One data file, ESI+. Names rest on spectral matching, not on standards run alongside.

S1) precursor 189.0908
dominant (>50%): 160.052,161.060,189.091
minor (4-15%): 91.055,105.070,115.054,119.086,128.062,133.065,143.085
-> Composition C12H13O2+; not identified further. Confidence 0.99. Energy setting: 27.5.

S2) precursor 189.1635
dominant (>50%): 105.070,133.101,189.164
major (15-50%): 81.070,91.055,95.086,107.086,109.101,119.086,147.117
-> Composition C14H21+; not identified further. Confidence 1.00. Energy setting: 27.5.
Ranked candidates for C14H22O [M+H-H2O]+: 0.05 C=CC=CC=CC=CC(O)CCCCC (in silico) | 0.95 other

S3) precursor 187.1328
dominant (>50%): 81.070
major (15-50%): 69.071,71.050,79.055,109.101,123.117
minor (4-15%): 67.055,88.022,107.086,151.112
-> Fragment formulas: 81.070 C6H9+, 71.050 C4H7O+. Composition C10H19O3+; not identified further. Confidence 1.00. Energy setting: 27.5.

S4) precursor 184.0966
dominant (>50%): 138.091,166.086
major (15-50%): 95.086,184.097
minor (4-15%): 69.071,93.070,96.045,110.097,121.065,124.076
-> Fragment formulas: 166.086 C9H12NO2+, 138.091 C8H12NO+. C9H14NO3+; most likely C9H13NO3 as [M+H]+. No structure assigned. Confidence 0.74. Energy setting: 27.5.

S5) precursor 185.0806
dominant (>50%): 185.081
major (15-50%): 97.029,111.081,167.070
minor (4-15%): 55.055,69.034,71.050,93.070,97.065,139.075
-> C9H13O4+; most likely C9H12O4 as [M+H]+. No structure assigned. Confidence 0.84. Energy setting: 27.5.

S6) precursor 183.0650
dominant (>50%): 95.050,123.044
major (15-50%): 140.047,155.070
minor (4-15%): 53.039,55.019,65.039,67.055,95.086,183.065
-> Level 2: Syringaldehyde | C9H10O4 | [M+H]+ | COc1cc(C=O)cc(OC)c1O. Energy setting: 27.5.

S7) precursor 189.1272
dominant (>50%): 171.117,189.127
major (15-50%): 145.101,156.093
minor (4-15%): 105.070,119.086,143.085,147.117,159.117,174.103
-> Composition C13H17O+; not identified further. Confidence 1.00. Energy setting: 27.5.

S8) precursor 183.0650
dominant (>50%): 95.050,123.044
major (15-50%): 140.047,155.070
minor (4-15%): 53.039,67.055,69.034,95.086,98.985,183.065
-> Neutral losses: CO (carbon monoxide) to 155.070. Formula C9H10O4, ion [M+H]+. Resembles Syringaldehyde (COc1cc(C=O)cc(OC)c1O) but not peak for peak; possibly an isomer. Energy setting: 27.5.

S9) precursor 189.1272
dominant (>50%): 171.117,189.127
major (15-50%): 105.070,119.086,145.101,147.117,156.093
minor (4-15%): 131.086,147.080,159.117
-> Composition C13H17O+; not identified further. Confidence 1.00. Energy setting: 27.5.

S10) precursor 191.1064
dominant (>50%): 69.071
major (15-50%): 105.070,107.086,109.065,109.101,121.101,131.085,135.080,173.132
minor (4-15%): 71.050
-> Composition C12H15O2+; not identified further. Confidence 1.00. Energy setting: 27.5.

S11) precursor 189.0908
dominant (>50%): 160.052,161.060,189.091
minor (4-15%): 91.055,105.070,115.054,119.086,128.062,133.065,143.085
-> Composition C12H13O2+; not identified further. Confidence 0.99. Energy setting: 27.5.

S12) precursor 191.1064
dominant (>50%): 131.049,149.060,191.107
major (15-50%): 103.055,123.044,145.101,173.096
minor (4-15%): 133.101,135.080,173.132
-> Assigned ions: 149.060 C9H9O2+, 131.049 C9H7O+, 103.055 C8H7+. Composition C12H15O2+; not identified further. Confidence 1.00. Energy setting: 27.5.

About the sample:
Species named by the depositors: Hypericum longistylum
MS platform: Q Exactive
Dataset: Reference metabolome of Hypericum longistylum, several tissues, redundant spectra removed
